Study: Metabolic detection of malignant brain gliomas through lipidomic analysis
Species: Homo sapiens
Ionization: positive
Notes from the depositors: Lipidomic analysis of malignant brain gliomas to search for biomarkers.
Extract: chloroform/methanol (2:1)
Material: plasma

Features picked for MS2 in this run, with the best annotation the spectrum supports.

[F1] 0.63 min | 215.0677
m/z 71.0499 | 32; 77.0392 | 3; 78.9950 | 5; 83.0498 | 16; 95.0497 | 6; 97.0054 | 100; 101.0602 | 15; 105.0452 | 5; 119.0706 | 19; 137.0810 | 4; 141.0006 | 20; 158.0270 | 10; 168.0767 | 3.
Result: Likely formula C6H15O6P ([M+H]+, ion C6H16O6P+). Estimated probability 0.98.
Chance of each structure for C6H15O6P [M+H]+: 0.19 CP(=O)(O)OCC(CO)(CO)CO (in silico); 0.03 CC(O)(CO)C(O)COP(C)(=O)O; 0.78 none of these
Assigned peaks: 119.0706 = C5H11O3+ (loss of CH5O3P); 101.0602 = C5H9O2+; 97.0054 = CH6O3P+; 95.0497 = C6H7O+; 83.0498 = C5H7O+; 71.0499 = C4H7O+

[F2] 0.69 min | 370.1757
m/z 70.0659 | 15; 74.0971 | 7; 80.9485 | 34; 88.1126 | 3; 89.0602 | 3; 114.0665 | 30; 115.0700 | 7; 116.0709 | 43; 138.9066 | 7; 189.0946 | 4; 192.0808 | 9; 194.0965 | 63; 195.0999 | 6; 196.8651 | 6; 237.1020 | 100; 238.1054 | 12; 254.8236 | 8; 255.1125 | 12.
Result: Ion formula C20H24N3O4+; adduct and structure open. Estimated probability 0.97.
Assigned peaks: 255.1125 = C15H15N2O2+; 237.1020 = C15H13N2O+; 194.0965 = C14H12N+; 192.0808 = C14H10N+; 116.0709 = C5H10NO2+; 114.0665 = C4H8N3O+; 74.0971 = C4H12N+; 70.0659 = C4H8N+

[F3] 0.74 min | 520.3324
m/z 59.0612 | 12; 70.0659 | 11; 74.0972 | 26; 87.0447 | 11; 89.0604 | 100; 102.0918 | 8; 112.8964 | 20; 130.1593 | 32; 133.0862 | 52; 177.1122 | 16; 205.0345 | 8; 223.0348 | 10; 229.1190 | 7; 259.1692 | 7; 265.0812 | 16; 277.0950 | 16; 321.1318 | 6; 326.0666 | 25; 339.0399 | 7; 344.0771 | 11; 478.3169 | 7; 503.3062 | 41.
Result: Ion formula C22H50NO12+; adduct and structure open. Estimated probability 0.93.
Assigned peaks: 503.3062 = C22H47O12+ (loss of NH3); 259.1692 = C17H23O2+; 205.0345 = C7H9O7+; 177.1122 = C8H17O4+; 133.0862 = C6H13O3+; 89.0604 = C4H9O2+; 87.0447 = C4H7O2+

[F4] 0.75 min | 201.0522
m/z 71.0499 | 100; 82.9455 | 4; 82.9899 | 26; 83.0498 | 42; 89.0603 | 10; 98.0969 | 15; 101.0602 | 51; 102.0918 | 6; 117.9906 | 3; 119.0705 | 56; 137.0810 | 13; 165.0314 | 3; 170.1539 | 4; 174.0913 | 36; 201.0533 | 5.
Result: Ion formula C5H14O6P+; adduct and structure open. Estimated probability 0.97.
Assigned peaks: 201.0533 = precursor; 119.0705 = C5H11O3+ (loss of H3O3P); 101.0602 = C5H9O2+ (loss of H5O4P); 89.0603 = C4H9O2+; 83.0498 = C5H7O+; 82.9899 = H4O3P+; 71.0499 = C4H7O+

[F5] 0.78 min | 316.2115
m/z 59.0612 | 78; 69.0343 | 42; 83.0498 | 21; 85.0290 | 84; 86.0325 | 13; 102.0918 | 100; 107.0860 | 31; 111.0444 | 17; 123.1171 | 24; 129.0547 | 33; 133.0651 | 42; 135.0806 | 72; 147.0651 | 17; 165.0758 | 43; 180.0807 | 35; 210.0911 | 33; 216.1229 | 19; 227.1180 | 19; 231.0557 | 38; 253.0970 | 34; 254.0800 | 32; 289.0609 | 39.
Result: Lipid: CAR 9:1;O (C16H29NO5, [M+H]+).
Assigned peaks: 216.1229 = C10H18NO4+; 165.0758 = C6H13O5+; 147.0651 = C6H11O4+; 135.0806 = C9H11O+; 133.0651 = C9H9O+; 129.0547 = C6H9O3+; 123.1171 = C9H15+; 111.0444 = C6H7O2+; 107.0860 = C8H11+; 102.0918 = C5H12NO+; 85.0290 = C4H5O2+; 83.0498 = C5H7O+; 69.0343 = C4H5O+

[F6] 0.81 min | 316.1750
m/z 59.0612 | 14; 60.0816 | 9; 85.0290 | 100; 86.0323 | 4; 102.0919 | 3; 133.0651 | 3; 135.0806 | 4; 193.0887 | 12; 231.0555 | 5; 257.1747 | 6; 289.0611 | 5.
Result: Level 3: CAR 8:2;O2 | C15H25NO6 | [M+H]+.
Assigned peaks: 257.1747 = C14H25O4+ (loss of CHNO2); 135.0806 = C9H11O+; 85.0290 = C4H5O2+; 60.0816 = C3H10N+

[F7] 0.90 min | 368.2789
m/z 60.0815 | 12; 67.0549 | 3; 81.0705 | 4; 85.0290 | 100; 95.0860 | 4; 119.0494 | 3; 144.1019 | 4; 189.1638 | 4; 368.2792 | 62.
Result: Ion formula C21H38NO4+; adduct and structure open. Class: Fatty Acyls. Estimated probability 1.00.
Assigned peaks: 368.2792 = precursor; 189.1638 = C14H21+; 95.0860 = C7H11+; 85.0290 = C4H5O2+; 81.0705 = C6H9+; 60.0815 = C3H10N+

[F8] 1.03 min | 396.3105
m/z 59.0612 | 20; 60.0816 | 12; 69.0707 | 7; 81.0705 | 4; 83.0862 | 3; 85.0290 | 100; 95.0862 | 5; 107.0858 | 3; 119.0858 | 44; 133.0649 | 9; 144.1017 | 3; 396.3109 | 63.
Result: Ion formula C23H42NO4+; adduct and structure open. Estimated probability 1.00.
Assigned peaks: 396.3109 = precursor; 133.0649 = C9H9O+; 119.0858 = C9H11+; 95.0862 = C7H11+; 85.0290 = C4H5O2+; 69.0707 = C5H9+; 60.0816 = C3H10N+

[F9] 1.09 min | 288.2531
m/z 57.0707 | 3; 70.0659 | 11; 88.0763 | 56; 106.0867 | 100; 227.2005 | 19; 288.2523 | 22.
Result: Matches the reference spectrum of Lauryl diethanolamide. Formula C16H33NO3, ion [M+H]+, structure CCCCCCCCCCCC(=O)N(CCO)CCO. Branching and double-bond position are not determined by this spectrum.
Assigned peaks: 288.2523 = precursor; 227.2005 = C14H27O2+ (loss of C2H7NO); 106.0867 = C4H12NO2+; 88.0763 = C4H10NO+; 70.0659 = C4H8N+; 57.0707 = C4H9+

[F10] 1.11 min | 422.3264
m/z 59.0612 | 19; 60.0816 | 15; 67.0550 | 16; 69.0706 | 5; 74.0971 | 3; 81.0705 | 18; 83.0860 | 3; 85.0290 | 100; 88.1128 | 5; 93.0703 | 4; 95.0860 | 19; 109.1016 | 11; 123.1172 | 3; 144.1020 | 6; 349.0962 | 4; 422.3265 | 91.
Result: Ion formula C25H44NO4+; adduct and structure open. Estimated probability 1.00.
Assigned peaks: 422.3265 = precursor; 144.1020 = C7H14NO2+; 109.1016 = C8H13+; 95.0860 = C7H11+; 88.1128 = C5H14N+; 85.0290 = C4H5O2+; 81.0705 = C6H9+; 69.0706 = C5H9+; 67.0550 = C5H7+; 60.0816 = C3H10N+

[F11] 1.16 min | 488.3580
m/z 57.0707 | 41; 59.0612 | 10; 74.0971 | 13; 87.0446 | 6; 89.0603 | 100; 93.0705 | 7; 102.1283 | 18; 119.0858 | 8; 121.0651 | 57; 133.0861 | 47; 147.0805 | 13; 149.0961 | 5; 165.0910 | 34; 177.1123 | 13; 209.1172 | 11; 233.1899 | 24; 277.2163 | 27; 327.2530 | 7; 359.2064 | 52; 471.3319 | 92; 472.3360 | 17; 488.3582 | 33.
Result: Ion formula C26H50NO7+; adduct and structure open. Class: Benzene and substituted derivatives. Estimated probability 1.00.
Assigned peaks: 488.3582 = precursor; 471.3319 = C26H47O7+ (loss of NH3); 359.2064 = C18H31O7+; 327.2530 = C19H35O4+; 233.1899 = C16H25O+; 209.1172 = C12H17O3+; 165.0910 = C10H13O2+; 149.0961 = C10H13O+; 147.0805 = C10H11O+; 121.0651 = C8H9O+; 119.0858 = C9H11+; 93.0705 = C7H9+; 87.0446 = C4H7O2+; 57.0707 = C4H9+

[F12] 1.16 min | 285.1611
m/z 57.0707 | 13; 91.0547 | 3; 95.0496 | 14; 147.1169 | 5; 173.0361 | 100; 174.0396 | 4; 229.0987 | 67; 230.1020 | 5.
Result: Likely formula C15H25O3P ([M+H]+, ion C15H26O3P+). Class: Benzene and substituted derivatives. Estimated probability 0.98.
Chance of each structure for C15H25O3P [M+H]+: 0.32 (2,4-ditert-butylphenoxy)-methylphosphinic acid, CC(C)(C)c1ccc(OP(C)(=O)O)c(C(C)(C)C)c1; 0.18 (2,4-ditert-butylphenyl) methyl hydrogen phosphite, COP(O)Oc1ccc(C(C)(C)C)cc1C(C)(C)C; 0.50 none of these
Assigned peaks: 229.0987 = C11H18O3P+ (loss of C4H8); 173.0361 = C7H10O3P+; 147.1169 = C11H15+; 57.0707 = C4H9+

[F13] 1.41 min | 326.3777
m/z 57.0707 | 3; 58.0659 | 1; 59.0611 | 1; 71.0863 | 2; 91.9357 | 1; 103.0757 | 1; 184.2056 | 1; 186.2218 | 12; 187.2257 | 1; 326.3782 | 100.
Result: [M]+ of C22H48N: Didecyl-dimethylammonium, CCCCCCCCCC[N+](C)(C)CCCCCCCCCC, or an isomer much like it. Class: Organonitrogen compounds. Estimated probability 0.94.
Chance of each structure for C22H48N [M]+: 0.94 Didecyl-dimethylammonium, CCCCCCCCCC[N+](C)(C)CCCCCCCCCC; 0.06 none of these
Assigned peaks: 326.3782 = precursor; 186.2218 = C12H28N+; 184.2056 = C12H26N+; 71.0863 = C5H11+; 58.0659 = C3H8N+; 57.0707 = C4H9+

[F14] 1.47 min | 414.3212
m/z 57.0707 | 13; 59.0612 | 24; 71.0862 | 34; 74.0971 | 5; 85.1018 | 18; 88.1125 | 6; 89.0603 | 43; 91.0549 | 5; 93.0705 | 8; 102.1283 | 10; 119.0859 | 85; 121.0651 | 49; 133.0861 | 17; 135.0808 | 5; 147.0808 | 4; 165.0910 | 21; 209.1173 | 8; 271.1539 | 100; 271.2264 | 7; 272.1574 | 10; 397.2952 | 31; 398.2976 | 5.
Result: Ion formula C23H44NO5+; adduct and structure open. Estimated probability 1.00.
Assigned peaks: 397.2952 = C23H41O5+ (loss of NH3); 271.2264 = C16H31O3+; 271.1539 = C14H23O5+; 209.1173 = C12H17O3+; 165.0910 = C10H13O2+; 147.0808 = C10H11O+; 135.0808 = C9H11O+; 121.0651 = C8H9O+; 119.0859 = C9H11+; 93.0705 = C7H9+; 91.0549 = C7H7+; 85.1018 = C6H13+; 71.0862 = C5H11+; 57.0707 = C4H9+

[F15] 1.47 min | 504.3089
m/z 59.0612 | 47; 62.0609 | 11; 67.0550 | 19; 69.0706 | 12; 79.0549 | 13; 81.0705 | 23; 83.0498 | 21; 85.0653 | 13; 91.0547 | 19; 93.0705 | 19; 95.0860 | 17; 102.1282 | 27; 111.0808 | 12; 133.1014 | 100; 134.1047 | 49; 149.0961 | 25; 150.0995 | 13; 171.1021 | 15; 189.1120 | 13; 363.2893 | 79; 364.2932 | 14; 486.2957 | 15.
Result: [M+H]+ of LPE 20:3, C25H46NO7P (rule-based lipid annotation). Double-bond position and branching are not determined.
Assigned peaks: 363.2893 = C23H39O3+; 189.1120 = C9H17O4+; 171.1021 = C9H15O3+; 149.0961 = C10H13O+; 133.1014 = C10H13+; 111.0808 = C7H11O+; 102.1282 = C6H16N+; 95.0860 = C7H11+; 93.0705 = C7H9+; 91.0547 = C7H7+; 85.0653 = C5H9O+; 83.0498 = C5H7O+; 81.0705 = C6H9+; 79.0549 = C6H7+; 69.0706 = C5H9+; 67.0550 = C5H7+; 62.0609 = C2H8NO+

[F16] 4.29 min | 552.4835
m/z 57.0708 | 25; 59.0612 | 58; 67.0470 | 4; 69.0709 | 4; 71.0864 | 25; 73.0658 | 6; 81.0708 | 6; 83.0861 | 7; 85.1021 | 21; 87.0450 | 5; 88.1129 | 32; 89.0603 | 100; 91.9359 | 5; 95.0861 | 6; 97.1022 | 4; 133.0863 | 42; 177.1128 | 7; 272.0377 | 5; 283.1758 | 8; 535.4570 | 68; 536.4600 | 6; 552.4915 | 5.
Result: Ion formula C30H66NO7+; adduct and structure open. Class: Organooxygen compounds. Estimated probability 0.91.
Assigned peaks: 552.4915 = precursor; 535.4570 = C30H63O7+ (loss of NH3); 283.1758 = C12H27O7+; 97.1022 = C7H13+; 95.0861 = C7H11+; 87.0450 = C4H7O2+; 85.1021 = C6H13+; 83.0861 = C6H11+; 81.0708 = C6H9+; 73.0658 = C4H9O+; 71.0864 = C5H11+; 69.0709 = C5H9+; 57.0708 = C4H9+

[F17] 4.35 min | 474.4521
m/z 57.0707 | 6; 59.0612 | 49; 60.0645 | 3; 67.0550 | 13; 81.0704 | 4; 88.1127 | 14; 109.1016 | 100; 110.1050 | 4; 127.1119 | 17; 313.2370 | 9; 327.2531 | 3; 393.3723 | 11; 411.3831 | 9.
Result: Likely formula C28H56O4 ([M+NH4]+, ion C28H60NO4+). Estimated probability 0.97.
Assigned peaks: 411.3831 = C26H51O3+ (loss of C2H9NO); 393.3723 = C26H49O2+ (loss of C2H11NO2); 127.1119 = C8H15O+; 109.1016 = C8H13+; 81.0704 = C6H9+; 67.0550 = C5H7+; 57.0707 = C4H9+

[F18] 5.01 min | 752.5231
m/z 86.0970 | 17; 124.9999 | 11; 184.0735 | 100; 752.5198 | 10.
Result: Lipid: PC 34:5 (C42H74NO8P, [M+H]+). Sum composition; the individual chains are not resolved.
Assigned peaks: 752.5198 = precursor; 184.0735 = C5H15NO4P+; 124.9999 = C2H6O4P+; 86.0970 = C5H12N+

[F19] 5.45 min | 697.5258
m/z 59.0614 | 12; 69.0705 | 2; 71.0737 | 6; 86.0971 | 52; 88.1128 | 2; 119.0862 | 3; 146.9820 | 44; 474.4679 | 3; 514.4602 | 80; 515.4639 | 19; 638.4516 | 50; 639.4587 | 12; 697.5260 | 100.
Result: Ion formula C37H75N2NaO6P+; adduct and structure open. Estimated probability 0.99.
Assigned peaks: 697.5260 = precursor; 638.4516 = C34H66NNaO6P+ (loss of C3H9N); 514.4602 = C32H61NNaO2+; 146.9820 = C2H5NaO4P+; 86.0971 = C5H12N+; 59.0614 = C2H7N2+

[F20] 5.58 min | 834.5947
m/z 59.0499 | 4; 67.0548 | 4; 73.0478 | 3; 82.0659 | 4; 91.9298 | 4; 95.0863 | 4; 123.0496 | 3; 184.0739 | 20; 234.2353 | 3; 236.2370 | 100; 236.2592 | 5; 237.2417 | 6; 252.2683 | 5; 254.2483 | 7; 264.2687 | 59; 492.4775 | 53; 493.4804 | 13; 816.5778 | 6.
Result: Likely formula C44H83NO13 ([M+H]+, ion C44H84NO13+). Class: Sphingolipids. Estimated probability 0.96.
Assigned peaks: 492.4775 = C32H62NO2+; 264.2687 = C18H34N+; 254.2483 = C16H32NO+; 252.2683 = C17H34N+; 236.2370 = C16H30N+; 184.0739 = C9H12O4+•; 95.0863 = C7H11+; 82.0659 = C5H8N+

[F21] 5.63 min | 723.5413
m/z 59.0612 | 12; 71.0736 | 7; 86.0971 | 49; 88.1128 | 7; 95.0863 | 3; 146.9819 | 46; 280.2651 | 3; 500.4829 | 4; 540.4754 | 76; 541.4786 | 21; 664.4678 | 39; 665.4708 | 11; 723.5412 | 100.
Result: Ion formula C39H77N2NaO6P+; adduct and structure open. Estimated probability 0.98.
Assigned peaks: 723.5412 = precursor; 664.4678 = C36H68NNaO6P+ (loss of C3H9N); 540.4754 = C34H63NNaO2+; 280.2651 = C18H34NO+; 146.9819 = C2H5NaO4P+; 95.0863 = C7H11+; 88.1128 = C5H14N+; 86.0971 = C5H12N+; 59.0612 = C2H7N2+

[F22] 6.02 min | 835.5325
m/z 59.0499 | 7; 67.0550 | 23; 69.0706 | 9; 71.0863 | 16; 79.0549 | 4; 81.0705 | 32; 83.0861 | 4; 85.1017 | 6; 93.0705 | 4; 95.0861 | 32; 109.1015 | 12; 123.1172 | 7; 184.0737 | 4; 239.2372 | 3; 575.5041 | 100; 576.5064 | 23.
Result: [M+H]+ of PI 34:2, C43H79O13P. Estimated probability 0.96.
Assigned peaks: 575.5041 = C37H67O4+; 123.1172 = C9H15+; 109.1015 = C8H13+; 95.0861 = C7H11+; 85.1017 = C6H13+; 81.0705 = C6H9+; 71.0863 = C5H11+; 69.0706 = C5H9+; 67.0550 = C5H7+; 59.0499 = C3H7O+

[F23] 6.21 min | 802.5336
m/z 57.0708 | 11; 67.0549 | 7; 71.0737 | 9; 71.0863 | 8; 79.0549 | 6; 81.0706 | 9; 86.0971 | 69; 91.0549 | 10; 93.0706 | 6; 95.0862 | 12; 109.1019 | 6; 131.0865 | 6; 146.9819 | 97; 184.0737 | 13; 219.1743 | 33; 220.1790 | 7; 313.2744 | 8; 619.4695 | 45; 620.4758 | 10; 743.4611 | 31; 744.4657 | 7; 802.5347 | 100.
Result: Ion formula C44H78NNaO8P+; adduct and structure open. Estimated probability 0.97.
Assigned peaks: 802.5347 = precursor; 743.4611 = C41H69NaO8P+ (loss of C3H9N); 313.2744 = C19H37O3+; 219.1743 = C15H23O+; 146.9819 = C2H5NaO4P+; 131.0865 = C10H11+; 109.1019 = C8H13+; 95.0862 = C7H11+; 93.0706 = C7H9+; 91.0549 = C7H7+; 86.0971 = C5H12N+; 81.0706 = C6H9+; 79.0549 = C6H7+; 71.0863 = C5H11+; 67.0549 = C5H7+; 57.0708 = C4H9+

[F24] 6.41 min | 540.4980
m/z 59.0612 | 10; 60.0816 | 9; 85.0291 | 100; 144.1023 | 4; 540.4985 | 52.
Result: Ion formula C33H66NO4+; adduct and structure open. Estimated probability 1.00.
Assigned peaks: 540.4985 = precursor; 144.1023 = C7H14NO2+; 85.0291 = C4H5O2+; 60.0816 = C3H10N+

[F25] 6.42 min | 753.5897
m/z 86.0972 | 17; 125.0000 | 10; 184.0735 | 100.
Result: Ion formula C41H83N2NaO6P+; adduct and structure open. Estimated probability 0.91.
Assigned peaks: 86.0972 = C5H12N+
